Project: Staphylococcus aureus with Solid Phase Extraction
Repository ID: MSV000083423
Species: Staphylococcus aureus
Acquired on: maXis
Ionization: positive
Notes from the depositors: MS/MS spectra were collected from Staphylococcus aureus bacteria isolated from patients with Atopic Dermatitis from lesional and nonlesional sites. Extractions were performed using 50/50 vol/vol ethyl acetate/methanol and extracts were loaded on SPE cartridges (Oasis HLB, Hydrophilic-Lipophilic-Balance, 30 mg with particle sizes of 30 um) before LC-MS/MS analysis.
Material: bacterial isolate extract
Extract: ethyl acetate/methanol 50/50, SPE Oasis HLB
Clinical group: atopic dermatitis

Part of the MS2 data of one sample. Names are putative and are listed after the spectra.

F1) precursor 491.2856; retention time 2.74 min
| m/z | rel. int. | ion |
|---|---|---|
| 136.073 | 13 |  |
| 226.133 | 4 | C14H16N3+ |
| 229.115 | 7 |  |
| 229.155 | 100 | C11H21N2O3+ |
| 230.153 | 9 | C15H20NO+ |
| 233.089 | 4 |  |
| 235.137 | 4 | C8H19N4O4+ |
| 236.147 | 6 | C10H22NO5+ |
| 245.138 | 5 |  |
| 263.135 | 18 | C9H19N4O5+ |
| 284.123 | 4 | C12H18N3O5+ |
| 294.896 | 5 |  |
| 337.150 | 4 | C15H21N4O5+ |
| 351.213 | 5 | C20H31O5+ |
| 489.228 | 4 |  |
| 489.263 | 10 |  |
| 489.314 | 4 |  |
| 491.279 | 13 | precursor |
F2) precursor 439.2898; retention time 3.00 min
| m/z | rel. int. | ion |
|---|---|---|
| 86.077 | 1 |  |
| 86.095 | 1 |  |
| 93.070 | 1 |  |
| 116.071 | 2 | C5H10NO2+ |
| 183.104 | 1 |  |
| 183.148 | 24 | C10H19N2O+ |
| 184.152 | 2 |  |
| 211.143 | 31 | C11H19N2O2+ |
| 212.145 | 5 |  |
| 213.153 | 1 |  |
| 229.155 | 22 | C11H21N2O3+ |
| 230.154 | 3 | C15H20NO+ |
| 324.228 | 16 | C17H30N3O3+ |
| 325.234 | 6 |  |
| 326.207 | 4 |  |
| 327.208 | 1 |  |
| 394.197 | 1 |  |
| 439.290 | 100 | precursor |
F3) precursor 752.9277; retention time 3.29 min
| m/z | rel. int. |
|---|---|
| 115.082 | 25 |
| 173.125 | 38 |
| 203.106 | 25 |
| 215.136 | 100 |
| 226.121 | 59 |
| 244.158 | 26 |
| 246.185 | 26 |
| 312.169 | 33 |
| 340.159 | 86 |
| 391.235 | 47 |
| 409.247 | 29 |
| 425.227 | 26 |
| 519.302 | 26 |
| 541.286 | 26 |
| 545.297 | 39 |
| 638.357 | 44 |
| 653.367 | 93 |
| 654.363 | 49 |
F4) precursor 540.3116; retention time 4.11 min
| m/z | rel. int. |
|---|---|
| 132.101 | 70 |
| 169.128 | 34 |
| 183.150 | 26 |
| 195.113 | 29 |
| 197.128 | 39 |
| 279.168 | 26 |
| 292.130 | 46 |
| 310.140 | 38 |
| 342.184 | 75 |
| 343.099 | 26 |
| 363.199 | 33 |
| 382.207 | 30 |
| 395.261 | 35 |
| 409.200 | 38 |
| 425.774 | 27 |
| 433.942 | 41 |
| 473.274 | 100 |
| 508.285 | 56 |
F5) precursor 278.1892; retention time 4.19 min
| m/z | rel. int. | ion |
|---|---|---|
| 91.052 | 13 | C7H7+ |
| 105.070 | 14 | C8H9+ |
| 155.080 | 10 |  |
| 178.077 | 7 |  |
| 191.082 | 14 |  |
| 201.114 | 4 |  |
| 204.093 | 6 |  |
| 205.100 | 18 | C16H13+ (loss of C4H11N) |
| 215.090 | 5 |  |
| 218.101 | 6 |  |
| 219.102 | 2 |  |
| 233.131 | 38 | C18H17+ (loss of C2H7N) |
| 234.136 | 6 |  |
| 278.191 | 100 | precursor |
F6) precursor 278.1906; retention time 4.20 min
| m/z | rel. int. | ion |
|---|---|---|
| 105.066 | 5 |  |
| 178.086 | 1 |  |
| 179.083 | 9 | C14H11+ (loss of C6H13N) |
| 191.122 | 2 |  |
| 192.094 | 5 |  |
| 192.833 | 2 |  |
| 193.070 | 3 |  |
| 197.039 | 1 |  |
| 203.083 | 6 |  |
| 206.099 | 4 |  |
| 218.064 | 2 |  |
| 218.112 | 5 |  |
| 233.133 | 22 | C18H17+ (loss of C2H7N) |
| 234.147 | 3 |  |
| 278.188 | 100 | precursor |
F7) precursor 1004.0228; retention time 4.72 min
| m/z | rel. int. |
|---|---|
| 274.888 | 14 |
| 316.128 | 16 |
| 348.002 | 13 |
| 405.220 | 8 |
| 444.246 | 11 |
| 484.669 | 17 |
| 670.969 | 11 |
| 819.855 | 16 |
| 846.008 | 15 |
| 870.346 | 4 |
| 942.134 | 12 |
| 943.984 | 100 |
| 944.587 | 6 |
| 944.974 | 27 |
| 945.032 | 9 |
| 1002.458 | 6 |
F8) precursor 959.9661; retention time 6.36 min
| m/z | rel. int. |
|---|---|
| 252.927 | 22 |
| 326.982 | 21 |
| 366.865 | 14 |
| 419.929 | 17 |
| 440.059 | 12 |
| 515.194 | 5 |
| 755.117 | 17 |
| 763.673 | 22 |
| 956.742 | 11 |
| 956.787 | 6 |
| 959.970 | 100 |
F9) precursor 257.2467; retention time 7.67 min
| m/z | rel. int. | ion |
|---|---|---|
| 103.077 | 15 | C5H11O2+ |
| 201.188 | 7 |  |
| 216.107 | 2 |  |
| 257.246 | 100 | precursor |
F10) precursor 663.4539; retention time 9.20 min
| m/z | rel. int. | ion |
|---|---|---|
| 227.080 | 6 | C11H16O3P+ |
| 251.040 | 5 |  |
| 263.045 | 5 | C13H12O4P+ |
| 327.042 | 5 |  |
| 327.083 | 27 |  |
| 328.075 | 6 |  |
| 383.140 | 52 | C22H24O4P+ |
| 439.201 | 42 | C26H32O4P+ |
| 440.205 | 23 |  |
| 495.261 | 80 | C30H40O4P+ |
| 496.267 | 26 |  |
| 500.067 | 5 |  |
| 551.330 | 58 | C34H48O4P+ |
| 552.326 | 14 |  |
| 553.328 | 9 |  |
| 607.385 | 38 | C38H56O4P+ (loss of C4H8) |
| 608.395 | 11 |  |
| 663.451 | 100 | precursor |

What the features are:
F1 (491.2856): C25H39N4O6+; most likely C25H38N4O6 as [M+H]+. No structure assigned. Class: Carboxylic acids and derivatives.
Possible structures for C25H38N4O6 [M+H]+ (probability): tyrosyl-l-valyl-l-prolyl-l-leucine, CC(C)CC(NC(=O)C1CCCN1C(=O)C(NC(=O)C(N)Cc1ccc(O)cc1)C(C)C)C(=O)O 0.46; CCC(C)C(NC(=O)C1CCCN1C(=O)C(NC(=O)C(N)Cc1ccc(O)cc1)C(C)C)C(=O)O (in silico) 0.09; not listed 0.45
F2 (439.2898): C22H39N4O5+; most likely C22H38N4O5 as [M+H]+. No structure assigned. Class: Polypeptides.
Possible structures for C22H38N4O5 [M+H]+ (probability): CC(C)CC(N)C(=O)N1CCCC1C(=O)NC(CC(C)C)C(=O)N1CCCC1C(=O)O (in silico) 0.07; CCC(C)C(N)C(=O)N1CCCC1C(=O)NC(CC(C)C)C(=O)N1CCCC1C(=O)O (in silico) 0.04; CCC(C)C(NC(=O)C1CCCN1C(=O)C(N)CC(C)C)C(=O)N1CCCC1C(=O)O (in silico) 0.03; not listed 0.86
F3 (752.9277): Unassigned.
F4 (540.3116): Unknown.
F5 (278.1892): Ion formula C20H24N+; adduct and structure open. Class: Dibenzocycloheptenes.
F6 (278.1906): Ion formula C20H24N+; adduct and structure open.
F7 (1004.0228): No confident match or formula.
F8 (959.9661): Unknown.
F9 (257.2467): Ion formula C16H33O2+; adduct and structure open.
Possible structures for C16H32O2 [M+H]+ (probability): 9-methyldecyl pentanoate, CCCCC(=O)OCCCCCCCCC(C)C 0.28; undecyl pentanoate, CCCCCCCCCCCOC(=O)CCCC 0.11; Butyl laurate, CCCCCCCCCCCC(=O)OCCCC 0.08; undecyl 3-methylbutanoate, CCCCCCCCCCCOC(=O)CC(C)C 0.04; not listed 0.49
F10 (663.4539): Ion formula C42H64O4P+; adduct and structure open. Class: Organic phosphoric acids and derivatives.
